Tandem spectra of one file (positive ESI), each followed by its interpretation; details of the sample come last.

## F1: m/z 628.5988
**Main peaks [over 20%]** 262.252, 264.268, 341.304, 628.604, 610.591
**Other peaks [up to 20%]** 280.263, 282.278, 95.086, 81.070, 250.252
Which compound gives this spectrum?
Lipid: Cer 42:3;O2 (C42H79NO3, [M+H-H2O]+). Only the total of carbons and double bonds is known. Observed at 11.8 min. Collision energy 25.
Peak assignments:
  81.070: C6H9+
  95.086: C7H11+
  250.252: C17H32N+
  262.252: C18H32N+
  264.268: C18H34N+
  280.263: C18H34NO+
  282.278: C18H36NO+
  610.591: C42H76NO+ (loss of H2O)
  628.604: C42H78NO2+ precursor

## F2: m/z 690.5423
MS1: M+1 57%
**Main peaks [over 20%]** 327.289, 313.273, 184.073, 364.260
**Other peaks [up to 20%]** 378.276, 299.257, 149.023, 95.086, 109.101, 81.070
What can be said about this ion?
Lipid PE O-33:1 (C38H76NO7P, [M+H]+); chains and positions are not fixed. Estimated probability 0.98. Observed at 11.8 min. Collision energy 25.
Peak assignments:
  81.070: C6H9+
  95.086: C7H11+
  109.101: C8H13+
  149.023: C8H5O3+
  184.073: C5H15NO4P+
  299.257: C18H35O3+
  313.273: C19H37O3+
  327.289: C20H39O3+
  364.260: C18H39NO4P+
  378.276: C19H41NO4P+

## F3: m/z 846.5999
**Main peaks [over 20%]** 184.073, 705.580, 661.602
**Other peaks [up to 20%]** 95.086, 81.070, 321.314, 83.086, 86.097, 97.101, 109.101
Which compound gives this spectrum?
The ion is C49H85NO8P+. Estimated probability 0.92. Observed at 11.7 min. Collision energy 25.
Peak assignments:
  81.070: C6H9+
  83.086: C6H11+
  86.097: C5H12N+
  95.086: C7H11+
  97.101: C7H13+
  109.101: C8H13+
  184.073: C5H15NO4P+
  321.314: C22H41O+
  661.602: C42H79NO4+•

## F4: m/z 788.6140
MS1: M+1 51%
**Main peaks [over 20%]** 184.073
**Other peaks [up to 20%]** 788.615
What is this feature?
Likely formula C44H86NO8P ([M+H]+, ion C44H87NO8P+). Likely class: Glycerophospholipids. Estimated probability 0.99. Observed at 11.7 min. Collision energy 25.
Peak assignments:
  184.073: C5H15NO4P+
  788.615: C44H87NO8P+ precursor

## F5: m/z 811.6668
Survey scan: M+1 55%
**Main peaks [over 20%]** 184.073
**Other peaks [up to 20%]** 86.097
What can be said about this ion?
SM 42:3;O2, C47H91N2O6P, [M+H]+; sphingomyelin by its class-specific fragments. Observed at 11.7 min. Collision energy 25.
Peak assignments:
  86.097: C5H12N+
  184.073: C5H15NO4P+

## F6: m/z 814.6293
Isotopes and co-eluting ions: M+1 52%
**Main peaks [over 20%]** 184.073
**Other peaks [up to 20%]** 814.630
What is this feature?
Likely formula C46H88NO8P ([M+H]+, ion C46H89NO8P+). Estimated probability 0.95. Observed at 11.7 min. Collision energy 25.
Peak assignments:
  184.073: C5H15NO4P+
  814.630: C46H89NO8P+ precursor

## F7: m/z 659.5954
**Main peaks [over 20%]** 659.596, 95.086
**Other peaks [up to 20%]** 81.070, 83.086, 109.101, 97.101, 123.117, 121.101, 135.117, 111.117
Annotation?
Tentative composition C43H79O4+. Observed at 11.7 min. Collision energy 25.
Peak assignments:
  81.070: C6H9+
  83.086: C6H11+
  95.086: C7H11+
  97.101: C7H13+
  109.101: C8H13+
  111.117: C8H15+
  121.101: C9H13+
  123.117: C9H15+
  135.117: C10H15+
  659.596: C43H79O4+ precursor

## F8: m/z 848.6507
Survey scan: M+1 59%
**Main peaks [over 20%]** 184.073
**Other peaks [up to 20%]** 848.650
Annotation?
Likely formula C50H90NO7P ([M+H]+, ion C50H91NO7P+). Likely class: Glycerophospholipids. Estimated probability 1.00. Observed at 11.7 min. Collision energy 25.
Peak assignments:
  184.073: C5H15NO4P+
  848.650: C50H91NO7P+ precursor

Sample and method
Source: Homo sapiens
MS platform: ABI Sciex 6600 TripleTOF
Strain: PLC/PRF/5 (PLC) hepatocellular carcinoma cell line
Material: Cultured cells
Genotype: wild type
This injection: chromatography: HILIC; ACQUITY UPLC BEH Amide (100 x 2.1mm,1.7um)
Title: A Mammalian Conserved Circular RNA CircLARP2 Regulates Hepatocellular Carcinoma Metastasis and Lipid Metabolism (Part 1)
